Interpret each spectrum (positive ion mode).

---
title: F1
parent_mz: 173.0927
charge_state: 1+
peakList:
  51.9196: 40
  56.0505: 368  # C3H6N+
  58.0661: 724  # C3H8N+
  70.0661: 60  # C4H8N+
  86.0975: 214  # C5H12N+ (loss of C2HNO3)
  90.9041: 164
  99.0927: 51  # C5H11N2+ (loss of C2H2O3)
  102.0555: 497  # C4H8NO2+ (loss of C3H5NO)
  109.1016: 65
  117.0838: 46
  122.0197: 69
  131.9304: 83
  132.0809: 57
  145.0977: 999  # C6H13N2O2+ (loss of CO)
  149.9409: 133
  150.0150: 103
  167.9521: 49
  173.0931: 129  # C7H13N2O3+ (precursor)
-> The ion is C7H13N2O3+. Confidence 0.99. RT = 9.4 min

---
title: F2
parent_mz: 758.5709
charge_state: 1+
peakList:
  56.0504: 21
  60.0818: 227  # C3H10N+
  71.0737: 73
  86.0972: 606  # C5H12N+
  98.9850: 31
  104.1077: 31
  125.0003: 266  # C2H6O4P+
  184.0738: 999  # C5H15NO4P+
  758.5711: 177  # C42H81NO8P+ (precursor)
-> Lipid: PC 34:2 (C42H80NO8P, [M+H]+). Only the total of carbons and double bonds is known. RT = 9.3 min

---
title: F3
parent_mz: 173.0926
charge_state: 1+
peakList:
  56.0504: 316  # C3H6N+
  58.0661: 843  # C3H8N+
  63.9470: 43
  81.0708: 52  # C6H9+ (loss of CH4N2O3)
  86.0846: 68
  86.0973: 221  # C5H12N+ (loss of C2HNO3)
  90.9041: 174
  99.0926: 135  # C5H11N2+ (loss of C2H2O3)
  101.1084: 50  # C5H13N2+ (loss of C2O3)
  102.0557: 419  # C4H8NO2+ (loss of C3H5NO)
  122.0203: 117
  131.9303: 77
  132.0808: 70
  145.0977: 999  # C6H13N2O2+ (loss of CO)
  149.9408: 160
  173.0932: 178  # C7H13N2O3+ (precursor)
-> The ion is C7H13N2O3+. Confidence 0.99. RT = 9.6 min

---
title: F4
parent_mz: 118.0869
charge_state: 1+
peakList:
  55.0528: 34
  55.0552: 199  # C4H7+ (loss of CH5NO2)
  72.0453: 51  # C3H6NO+ (loss of C2H6O)
  72.0817: 999  # C4H10N+ (loss of CH2O2)
  99.0411: 32
  118.0870: 124  # C5H12NO2+ (precursor)
-> The ion is C5H12NO2+. Confidence 1.00. RT = 9.5 min

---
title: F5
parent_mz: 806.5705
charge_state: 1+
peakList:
  57.0708: 22
  60.0817: 168  # C3H10N+
  71.0739: 90
  71.0864: 21
  86.0972: 600  # C5H12N+
  95.0866: 23
  98.9847: 27
  100.9835: 24
  104.1073: 32
  125.0003: 255  # C2H6O4P+
  133.8480: 21
  146.9817: 47
  161.1850: 21
  184.0738: 999  # C5H15NO4P+
  223.9957: 25
  327.1060: 21
  425.4429: 20
  472.3772: 23
  685.7296: 24
  806.5639: 91
-> Lipid PC 38:6 (C46H80NO8P, [M+H]+); chains and positions are not fixed. Confidence 0.98. RT = 9.2 min

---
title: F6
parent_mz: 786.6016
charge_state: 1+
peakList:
  56.0504: 24
  60.0818: 189  # C3H10N+
  71.0739: 65
  86.0973: 593  # C5H12N+
  98.9852: 37
  104.1077: 43  # C5H14NO+
  125.0003: 259  # C2H6O4P+
  184.0739: 999  # C5H15NO4P+
  786.6014: 142  # C44H85NO8P+ (precursor)
-> [M+H]+ of PC 36:2, C44H84NO8P (rule-based lipid annotation). RT = 9.4 min

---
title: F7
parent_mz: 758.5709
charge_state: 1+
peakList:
  56.0504: 24
  60.0818: 210  # C3H10N+
  71.0739: 74
  86.0973: 596  # C5H12N+
  98.9847: 38
  104.1076: 30
  125.0004: 273  # C2H6O4P+
  184.0738: 999  # C5H15NO4P+
  758.5699: 196  # C42H81NO8P+ (precursor)
-> phosphatidylcholine; PC 34:2; C42H80NO8P; [M+H]+. RT = 9.2 min

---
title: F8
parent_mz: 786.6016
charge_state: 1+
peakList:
  56.0504: 24
  60.0818: 204  # C3H10N+
  71.0739: 53
  86.0973: 606  # C5H12N+
  98.9849: 35
  104.1076: 36
  125.0003: 299  # C2H6O4P+
  184.0739: 999  # C5H15NO4P+
  786.6017: 129  # C44H85NO8P+ (precursor)
-> Fragments are those of a phosphatidylcholine. Mass fits PC 36:2, C44H84NO8P, as [M+H]+. RT = 9.5 min

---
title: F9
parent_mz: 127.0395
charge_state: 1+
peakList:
  53.0395: 90  # C4H5+ (loss of C2H2O3)
  55.0188: 182  # C3H3O+ (loss of C3H4O2)
  57.0345: 268  # C3H5O+ (loss of C3H2O2)
  64.8868: 38
  71.0500: 144  # C4H7O+ (loss of C2O2)
  99.0447: 45  # C5H7O2+ (loss of CO)
  127.0395: 999  # C6H7O3+ (precursor)
-> The ion is C6H7O3+. Confidence 1.00. RT = 9.3 min

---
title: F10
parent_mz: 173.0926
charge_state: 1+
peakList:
  56.0505: 315  # C3H6N+
  58.0661: 999  # C3H8N+
  70.0662: 81  # C4H8N+
  86.0971: 229  # C5H12N+ (loss of C2HNO3)
  90.9040: 88
  99.0923: 97  # C5H11N2+ (loss of C2H2O3)
  100.1129: 56
  101.1080: 88  # C5H13N2+ (loss of C2O3)
  102.0558: 569  # C4H8NO2+ (loss of C3H5NO)
  103.9457: 46
  108.9147: 47
  118.0652: 52
  122.0198: 53
  145.0976: 939  # C6H13N2O2+ (loss of CO)
  147.0458: 51
  149.9409: 185
  150.0147: 72
  173.0930: 162  # C7H13N2O3+ (precursor)
-> The ion is C7H13N2O3+. Confidence 0.99. RT = 9.2 min

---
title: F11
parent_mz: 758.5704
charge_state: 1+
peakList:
  60.0817: 215  # C3H10N+
  71.0739: 71
  86.0973: 623  # C5H12N+
  98.9847: 41  # H4O4P+
  104.1076: 24
  125.0003: 302  # C2H6O4P+
  184.0738: 999  # C5H15NO4P+
  758.5701: 201  # C42H81NO8P+ (precursor)
-> PC 34:2, C42H80NO8P, [M+H]+; phosphatidylcholine by its class-specific fragments. RT = 9.6 min

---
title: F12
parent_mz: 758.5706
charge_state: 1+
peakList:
  56.0506: 27
  60.0818: 203  # C3H10N+
  71.0739: 58
  86.0973: 586  # C5H12N+
  98.9850: 33
  104.1079: 29
  125.0004: 251  # C2H6O4P+
  184.0739: 999  # C5H15NO4P+
  758.5695: 179  # C42H81NO8P+ (precursor)
-> Lipid: PC 34:2 (C42H80NO8P, [M+H]+). RT = 9.4 min

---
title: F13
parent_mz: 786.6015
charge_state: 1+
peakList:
  56.0504: 21
  60.0818: 199  # C3H10N+
  71.0739: 67
  86.0973: 578  # C5H12N+
  98.9849: 32
  104.1082: 27
  125.0004: 282  # C2H6O4P+
  184.0739: 999  # C5H15NO4P+
  786.6021: 139  # C44H85NO8P+ (precursor)
-> PC 36:2, C44H84NO8P, [M+H]+; phosphatidylcholine by its class-specific fragments. RT = 9.3 min

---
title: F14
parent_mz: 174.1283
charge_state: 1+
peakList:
  57.0708: 33
  58.0661: 36
  106.0655: 30
  118.0658: 110  # C8H8N+ (loss of C4H8)
  132.0813: 229  # C9H10N+ (loss of C3H6)
  144.0807: 26
  145.0889: 39  # C10H11N+•
  146.0819: 25
  158.0971: 33  # C11H12N+ (loss of CH4)
  159.1046: 60  # C11H13N+•
  174.1282: 999  # C12H16N+ (precursor)
-> Neutral formula C12H15N ([M+H]+); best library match 2,2,4-Trimethyl-1,2-dihydroquinoline, SMILES CC1=CC(C)(C)Nc2ccccc21. Isomers are not excluded. RT = 9.3 min

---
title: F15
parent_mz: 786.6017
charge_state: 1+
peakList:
  56.0504: 23
  60.0818: 186  # C3H10N+
  71.0739: 64
  86.0973: 572  # C5H12N+
  98.9849: 29
  104.1077: 34
  125.0004: 293  # C2H6O4P+
  184.0739: 999  # C5H15NO4P+
  786.6012: 155  # C44H85NO8P+ (precursor)
-> phosphatidylcholine; PC 36:2; C44H84NO8P; [M+H]+. RT = 9.2 min

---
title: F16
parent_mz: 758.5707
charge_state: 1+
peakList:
  60.0818: 189  # C3H10N+
  71.0739: 72
  86.0973: 648  # C5H12N+
  98.9849: 32
  104.1077: 34
  125.0003: 287  # C2H6O4P+
  184.0738: 999  # C5H15NO4P+
  758.5709: 195  # C42H81NO8P+ (precursor)
-> [M+H]+ of PC 34:2, C42H80NO8P (rule-based lipid annotation). Only the total of carbons and double bonds is known. RT = 9.5 min

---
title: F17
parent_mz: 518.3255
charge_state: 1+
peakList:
  56.0505: 49  # C3H6N+
  60.0818: 476  # C3H10N+
  71.0740: 154
  86.0972: 881  # C5H12N+
  104.1077: 999  # C5H14NO+
  125.0003: 372  # C2H6O4P+
  184.0739: 884  # C5H15NO4P+
  231.8984: 44
  518.3254: 881  # C26H49NO7P+ (precursor)
-> Level 3: LPC 18:3 | C26H48NO7P | [M+H]+. RT = 9.4 min

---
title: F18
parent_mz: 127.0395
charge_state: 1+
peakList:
  53.0395: 106  # C4H5+ (loss of C2H2O3)
  55.0188: 239  # C3H3O+ (loss of C3H4O2)
  55.0552: 46  # C4H7+ (loss of C2O3)
  57.0344: 235  # C3H5O+ (loss of C3H2O2)
  71.0501: 154  # C4H7O+ (loss of C2O2)
  81.0345: 47  # C5H5O+ (loss of CH2O2)
  81.0711: 47
  127.0395: 999  # C6H7O3+ (precursor)
-> The ion is C6H7O3+. Likely class: Pyrans. Confidence 1.00. RT = 9.4 min

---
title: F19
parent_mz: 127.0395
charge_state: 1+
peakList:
  53.0396: 86  # C4H5+ (loss of C2H2O3)
  55.0188: 233  # C3H3O+ (loss of C3H4O2)
  57.0345: 245  # C3H5O+ (loss of C3H2O2)
  71.0500: 163  # C4H7O+ (loss of C2O2)
  81.0344: 44  # C5H5O+ (loss of CH2O2)
  127.0395: 999  # C6H7O3+ (precursor)
-> The ion is C6H7O3+. Confidence 1.00. RT = 9.5 min

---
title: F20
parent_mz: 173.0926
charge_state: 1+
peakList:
  56.0505: 269  # C3H6N+
  58.0661: 679  # C3H8N+
  67.0553: 61  # C5H7+
  70.0662: 49  # C4H8N+
  86.0972: 219  # C5H12N+ (loss of C2HNO3)
  90.9045: 117
  99.0924: 118  # C5H11N2+ (loss of C2H2O3)
  101.1076: 62  # C5H13N2+ (loss of C2O3)
  102.0557: 610  # C4H8NO2+ (loss of C3H5NO)
  105.1452: 47
  132.0810: 71
  132.1030: 49
  145.0976: 999  # C6H13N2O2+ (loss of CO)
  149.9411: 195
  150.0141: 97
  152.9674: 45
  173.0929: 178  # C7H13N2O3+ (precursor)
-> The ion is C7H13N2O3+. Confidence 0.99. RT = 9.5 min

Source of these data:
Source: Mus musculus domesticus
MS platform: Q Exactive
Material: serum
Data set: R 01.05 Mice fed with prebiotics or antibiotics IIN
